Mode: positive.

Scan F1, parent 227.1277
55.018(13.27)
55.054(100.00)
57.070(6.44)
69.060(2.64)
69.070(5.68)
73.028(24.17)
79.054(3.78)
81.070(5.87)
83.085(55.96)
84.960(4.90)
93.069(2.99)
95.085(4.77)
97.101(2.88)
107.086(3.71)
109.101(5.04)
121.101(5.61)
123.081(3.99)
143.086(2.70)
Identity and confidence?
Likely formula C12H18O4 ([M+H]+, ion C12H19O4+). Retention time: 12.0 min.
Chance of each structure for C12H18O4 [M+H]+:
- 1,6-Bis(acryloyloxy)hexane, C=CC(=O)OCCCCCCOC(=O)C=C: 48%
- (3-methyl-5-prop-2-enoyloxypentyl) prop-2-enoate, C=CC(=O)OCCC(C)CCOC(=O)C=C: 7%
- 2-prop-2-enoyloxyhexyl prop-2-enoate, C=CC(=O)OCC(CCCC)OC(=O)C=C: 4%
- 5-prop-2-enoyloxyhexyl prop-2-enoate, C=CC(=O)OCCCCC(C)OC(=O)C=C: 4%
- something else: 37%
Fragment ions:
- 55.018 = C3H3O+
- 55.054 = C4H7+
- 57.070 = C4H9+
- 69.070 = C5H9+
- 73.028 = C3H5O2+
- 81.070 = C6H9+
- 83.085 = C6H11+
- 95.085 = C7H11+
- 109.101 = C8H13+
- 121.101 = C9H13+

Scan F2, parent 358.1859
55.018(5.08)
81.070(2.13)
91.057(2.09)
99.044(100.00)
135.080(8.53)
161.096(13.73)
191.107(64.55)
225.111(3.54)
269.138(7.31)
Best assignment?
The ion is C17H28NO7+. Retention time: 12.0 min.
Fragment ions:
- 55.018 = C3H3O+
- 99.044 = C5H7O2+
- 135.080 = C9H11O+
- 161.096 = C11H13O+
- 191.107 = C12H15O2+
- 269.138 = C14H21O5+

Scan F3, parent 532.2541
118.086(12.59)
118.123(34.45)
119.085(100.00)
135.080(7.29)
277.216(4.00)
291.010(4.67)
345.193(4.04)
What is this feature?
Formula only (level 4): ion C28H38NO9+; adduct uncertain. Retention time: 12.0 min.
Fragment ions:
- 119.085 = C9H11+
- 135.080 = C9H11O+

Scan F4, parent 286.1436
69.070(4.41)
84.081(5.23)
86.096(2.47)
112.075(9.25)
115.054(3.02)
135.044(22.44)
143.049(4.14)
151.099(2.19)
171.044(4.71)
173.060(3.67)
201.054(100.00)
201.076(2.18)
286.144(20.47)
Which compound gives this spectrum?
Level 2: Piperine | C17H19NO3 | [M+H]+ | O=C(C=CC=Cc1ccc2c(c1)OCO2)N1CCCCC1 A positional isomer or stereoisomer could give the same spectrum. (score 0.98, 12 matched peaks). Retention time: 12.0 min.
Fragment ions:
- 69.070 = C5H9+
- 84.081 = C5H10N+ tetrahydropyridinium (piperidine type)
- 86.096 = C5H12N+ from *N1CCCCC1
- 112.075 = C6H10NO+ from *C(=O)N1CCCCC1
- 115.054 = C9H7+
- 135.044 = C8H7O2+
- 143.049 = C10H7O+
- 171.044 = C11H7O2+
- 173.060 = C11H9O2+ from *C=CC=Cc1ccc2c(c1)OCO2
- 201.054 = C12H9O3+ from *C(=O)C=CC=Cc1ccc2c(c1)OCO2
- 286.144 = C17H20NO3+ precursor

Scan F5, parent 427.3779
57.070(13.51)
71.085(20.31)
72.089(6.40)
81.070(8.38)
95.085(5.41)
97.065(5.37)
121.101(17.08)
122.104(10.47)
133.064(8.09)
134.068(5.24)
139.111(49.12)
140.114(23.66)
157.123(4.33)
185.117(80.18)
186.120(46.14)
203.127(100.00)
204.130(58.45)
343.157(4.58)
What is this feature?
Likely formula C26H50O4 ([M+H]+, ion C26H51O4+). Retention time: 12.1 min.
Chance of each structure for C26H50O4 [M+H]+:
- bis (2ethylhexyl) sebacate, CCCCC(CC)COC(=O)CCCCCCCCC(=O)OCC(CC)CCCC: 10%
- Dioctyl sebacate, CCCCCCCCOC(=O)CCCCCCCCC(=O)OCCCCCCCC: 10%
- bis(6-methylheptyl) decanedioate, CC(C)CCCCCOC(=O)CCCCCCCCC(=O)OCCCCCC(C)C: 3%
- something else: 77%
Fragment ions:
- 57.070 = C4H9+
- 71.085 = C5H11+
- 81.070 = C6H9+
- 95.085 = C7H11+
- 97.065 = C6H9O+
- 121.101 = C9H13+
- 133.064 = C9H9O+
- 139.111 = C9H15O+
- 157.123 = C9H17O2+
- 185.117 = C10H17O3+
- 203.127 = C10H19O4+

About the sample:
Species: Homo sapiens
MS platform: Orbitrap Eclipse
Material: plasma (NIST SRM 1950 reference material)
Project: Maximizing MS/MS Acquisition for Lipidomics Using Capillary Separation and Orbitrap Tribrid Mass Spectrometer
